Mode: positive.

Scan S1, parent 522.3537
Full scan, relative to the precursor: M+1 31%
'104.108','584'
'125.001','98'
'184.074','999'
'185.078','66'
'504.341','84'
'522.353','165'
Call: LPC 18:1, C26H52NO7P, [M+H]+; lysophosphatidylcholine by its class-specific fragments. Observed at 2.0 min. CE 20.
Annotated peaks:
- 104.108 C5H14NO+
- 184.074 C5H15NO4P+
- 522.353 C26H53NO7P+ (precursor)

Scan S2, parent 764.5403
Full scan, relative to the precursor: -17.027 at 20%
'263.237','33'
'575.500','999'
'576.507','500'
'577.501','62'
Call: Level 3: PG 34:2 | C40H75O10P | [M+NH4]+. Observed at 3.9 min. CE 20.
Annotated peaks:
- 575.500 C37H67O4+
- 577.501 C33H69O7+

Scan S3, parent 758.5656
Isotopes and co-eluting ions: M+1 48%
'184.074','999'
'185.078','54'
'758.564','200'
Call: Ion C42H81NO8P+, likely [M+H]+ of C42H80NO8P; structure open. Observed at 4.2 min. CE 20.
Annotated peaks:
- 184.074 C5H15NO4P+
- 758.564 C42H81NO8P+ (precursor)

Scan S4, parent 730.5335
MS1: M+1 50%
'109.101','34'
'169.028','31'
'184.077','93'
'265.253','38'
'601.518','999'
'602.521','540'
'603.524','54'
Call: Ion formula C40H77NO8P+; adduct and structure open. Likely class: Glycerophospholipids. Observed at 4.2 min. CE 20.
Annotated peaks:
- 184.077 C12H10NO+
- 601.518 C39H69O4+

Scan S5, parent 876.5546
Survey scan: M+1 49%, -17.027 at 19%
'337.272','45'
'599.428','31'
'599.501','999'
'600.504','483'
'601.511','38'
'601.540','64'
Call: Lipid: PI 36:4 (C45H79O13P, [M+NH4]+). Only the total of carbons and double bonds is known. Observed at 3.7 min. CE 20.
Annotated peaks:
- 337.272 C21H37O3+
- 599.501 C39H67O4+
- 601.540 C36H73O6+

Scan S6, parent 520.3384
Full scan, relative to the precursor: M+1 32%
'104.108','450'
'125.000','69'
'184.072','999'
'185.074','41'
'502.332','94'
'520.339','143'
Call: LPC 18:2, C26H50NO7P, [M+H]+; lysophosphatidylcholine by its class-specific fragments. Double-bond position and branching are not determined. Observed at 1.7 min. CE 20.
Annotated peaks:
- 125.000 C2H6O4P+
- 184.072 C5H15NO4P+
- 502.332 C26H49NO6P+ loss of H2O
- 520.339 C26H51NO7P+ (precursor)

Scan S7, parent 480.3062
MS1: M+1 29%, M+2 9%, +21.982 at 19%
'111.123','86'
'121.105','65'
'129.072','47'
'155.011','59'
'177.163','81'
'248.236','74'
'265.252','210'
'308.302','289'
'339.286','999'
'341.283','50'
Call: [M+H]+ of LPE 18:1, C23H46NO7P (rule-based lipid annotation). Observed at 2.1 min. CE 20.
Annotated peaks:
- 155.011 C3H8O5P+
- 177.163 C13H21+
- 248.236 C17H30N+
- 265.252 C18H33O+

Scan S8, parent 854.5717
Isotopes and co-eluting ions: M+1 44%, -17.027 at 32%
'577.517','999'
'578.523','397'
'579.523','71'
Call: [M+NH4]+ of PI 34:1, C43H81O13P (rule-based lipid annotation). Observed at 4.0 min. CE 20.
Annotated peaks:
- 577.517 C37H69O4+

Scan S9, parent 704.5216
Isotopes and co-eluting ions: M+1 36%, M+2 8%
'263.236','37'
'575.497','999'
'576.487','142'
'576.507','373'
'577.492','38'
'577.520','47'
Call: Ion C38H75NO8P+, likely [M+NH4]+ of C38H71O8P; structure open. Observed at 4.1 min. CE 20.
Structure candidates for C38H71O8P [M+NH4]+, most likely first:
- CCCCCC=CCC=CCCCCCCCC(=O)OC(COC(=O)CCCCCCCCCCCCCCC)COP(=O)(O)OC (0.30)
- CCCCCC=CCC=CCCCCCCCC(=O)OCC(COP(=O)(O)OC)OC(=O)CCCCCCCCCCCCCCC (in silico) (0.05)
- CCCCCCC=CCC=CCCCCCCCC(=O)OC(COC(=O)CCCCCCCCCCCCCC)COP(=O)(O)OC (0.03)
- none of these (0.62)
Annotated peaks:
- 577.520 C37H69O4+

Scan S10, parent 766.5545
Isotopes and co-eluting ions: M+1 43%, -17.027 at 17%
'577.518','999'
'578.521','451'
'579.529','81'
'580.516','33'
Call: PG 34:1, C40H77O10P, [M+NH4]+; phosphatidylglycerol (or its isomer BMP) by its class-specific fragments. Observed at 4.2 min. CE 20.
Annotated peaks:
- 577.518 C37H69O4+

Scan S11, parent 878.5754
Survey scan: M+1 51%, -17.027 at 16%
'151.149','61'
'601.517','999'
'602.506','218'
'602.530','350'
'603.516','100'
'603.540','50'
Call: Ion formula C45H85NO13P+; adduct and structure open. Likely class: Glycerophospholipids. Observed at 3.9 min. CE 20.
Annotated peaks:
- 151.149 C11H19+
- 601.517 C39H69O4+

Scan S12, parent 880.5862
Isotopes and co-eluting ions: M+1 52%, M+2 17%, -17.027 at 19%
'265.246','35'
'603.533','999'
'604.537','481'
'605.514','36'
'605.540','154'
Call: Level 3: PI 36:2 | C45H83O13P | [M+NH4]+. Observed at 4.1 min. CE 20.
Annotated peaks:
- 603.533 C39H71O4+

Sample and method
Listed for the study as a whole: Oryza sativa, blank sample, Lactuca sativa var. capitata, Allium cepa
MS platform: Waters Xevo G2 Q-Tof
Run details: organism: Fagopyrum esculentum; tissue: seed; cultivar: Shinsyu oosoba
Project: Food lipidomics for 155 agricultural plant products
